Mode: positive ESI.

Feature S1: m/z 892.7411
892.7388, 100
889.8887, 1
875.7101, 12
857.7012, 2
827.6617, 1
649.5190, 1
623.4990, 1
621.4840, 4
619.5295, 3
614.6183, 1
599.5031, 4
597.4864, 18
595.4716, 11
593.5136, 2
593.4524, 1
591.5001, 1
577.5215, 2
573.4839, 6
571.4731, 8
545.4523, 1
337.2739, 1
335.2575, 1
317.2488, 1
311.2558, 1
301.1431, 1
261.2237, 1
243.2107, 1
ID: [M+NH4]+ of TG 54:8, C57H94O6 (rule-based lipid annotation). Retention time: 9.7 min.
Annotated peaks: m/z 892.7388 precursor | m/z 875.7101 C57H95O6+ loss of NH3 | m/z 857.7012 C57H93O5+ loss of H2O + NH3 | m/z 649.5190 C43H69O4+ | m/z 623.4990 C41H67O4+ | m/z 621.4840 C41H65O4+ | m/z 619.5295 C39H71O5+ | m/z 599.5031 C39H67O4+ | m/z 597.4864 C39H65O4+ | m/z 595.4716 C39H63O4+ | m/z 593.5136 C37H69O5+ | m/z 573.4839 C37H65O4+ | m/z 571.4731 C37H63O4+ | m/z 337.2739 C21H37O3+

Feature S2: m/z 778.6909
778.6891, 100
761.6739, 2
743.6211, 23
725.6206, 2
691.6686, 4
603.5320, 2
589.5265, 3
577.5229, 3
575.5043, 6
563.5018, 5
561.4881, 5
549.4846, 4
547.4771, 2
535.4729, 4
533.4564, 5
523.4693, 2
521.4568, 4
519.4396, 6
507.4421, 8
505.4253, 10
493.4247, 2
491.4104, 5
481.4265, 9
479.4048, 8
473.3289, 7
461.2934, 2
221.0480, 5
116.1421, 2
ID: Lipid: TG 45:2 (C48H88O6, [M+NH4]+). Retention time: 9.7 min.
Annotated peaks: m/z 778.6891 precursor | m/z 603.5320 C39H71O4+ loss of C9H21NO2 | m/z 577.5229 C37H69O4+ | m/z 575.5043 C37H67O4+ | m/z 563.5018 C36H67O4+ | m/z 561.4881 C36H65O4+ | m/z 549.4846 C35H65O4+ | m/z 535.4729 C34H63O4+ | m/z 533.4564 C34H61O4+ | m/z 523.4693 C33H63O4+ | m/z 521.4568 C33H61O4+ | m/z 519.4396 C33H59O4+ | m/z 507.4421 C32H59O4+ | m/z 505.4253 C32H57O4+ | m/z 493.4247 C31H57O4+ | m/z 491.4104 C31H55O4+ | m/z 481.4265 C30H57O4+

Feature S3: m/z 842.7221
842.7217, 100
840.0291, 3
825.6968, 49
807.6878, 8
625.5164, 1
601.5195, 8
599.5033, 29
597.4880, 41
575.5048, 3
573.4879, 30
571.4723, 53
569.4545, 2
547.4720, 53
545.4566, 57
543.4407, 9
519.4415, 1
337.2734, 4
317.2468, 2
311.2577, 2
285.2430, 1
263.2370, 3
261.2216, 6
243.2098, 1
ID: Level 3: TG 50:5 | C53H92O6 | [M+NH4]+. Retention time: 9.7 min.
Annotated peaks: m/z 842.7217 precursor | m/z 825.6968 C53H93O6+ loss of NH3 | m/z 807.6878 C53H91O5+ loss of H2O + NH3 | m/z 601.5195 C39H69O4+ | m/z 599.5033 C39H67O4+ | m/z 597.4880 C39H65O4+ | m/z 575.5048 C37H67O4+ | m/z 573.4879 C37H65O4+ | m/z 571.4723 C37H63O4+ | m/z 547.4720 C35H63O4+ | m/z 545.4566 C35H61O4+ | m/z 543.4407 C35H59O4+ | m/z 337.2734 C21H37O3+ | m/z 317.2468 C21H33O2+ | m/z 263.2370 C18H31O+ | m/z 261.2216 C18H29O+

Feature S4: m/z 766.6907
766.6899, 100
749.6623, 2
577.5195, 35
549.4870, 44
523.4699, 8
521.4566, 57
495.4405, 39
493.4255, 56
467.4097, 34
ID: Level 3: TG 44:1 | C47H88O6 | [M+NH4]+. Retention time: 9.8 min.
Annotated peaks: m/z 766.6899 precursor | m/z 577.5195 C37H69O4+ loss of C10H23NO2 | m/z 549.4870 C35H65O4+ | m/z 523.4699 C33H63O4+ | m/z 521.4566 C33H61O4+ | m/z 495.4405 C31H59O4+ | m/z 493.4255 C31H57O4+ | m/z 467.4097 C29H55O4+

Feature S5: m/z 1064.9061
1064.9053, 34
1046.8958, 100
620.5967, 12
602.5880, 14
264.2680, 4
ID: C64H122NO10+; most likely C64H121NO10 as [M+H]+. No structure assigned. Confidence 0.98. Retention time: 9.8 min.
Annotated peaks: m/z 1064.9053 precursor | m/z 1046.8958 C64H120NO9+ loss of H2O | m/z 620.5967 C40H78NO3+ | m/z 602.5880 C40H76NO2+
Ranked candidates for C64H121NO10 [M+H]+: CCCCCCC=CCCCCCCCCCC(=O)OC1C(OCC(NC(=O)C(O)CCCCCCCCCCCCCCCCCCCC)C(O)C=CCCCCCCCCCCCCC)OC(CO)C(O)C1O: 0.29 | not listed: 0.71

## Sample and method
Organism or sample type: Mus musculus
Study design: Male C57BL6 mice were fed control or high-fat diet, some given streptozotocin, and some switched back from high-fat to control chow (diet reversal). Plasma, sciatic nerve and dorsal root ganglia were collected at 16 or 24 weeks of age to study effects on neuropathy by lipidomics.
Run details: treatment: high-fat diet; material: dorsal root ganglia; strain: C57BL/6; time: 24 weeks of age
Dataset: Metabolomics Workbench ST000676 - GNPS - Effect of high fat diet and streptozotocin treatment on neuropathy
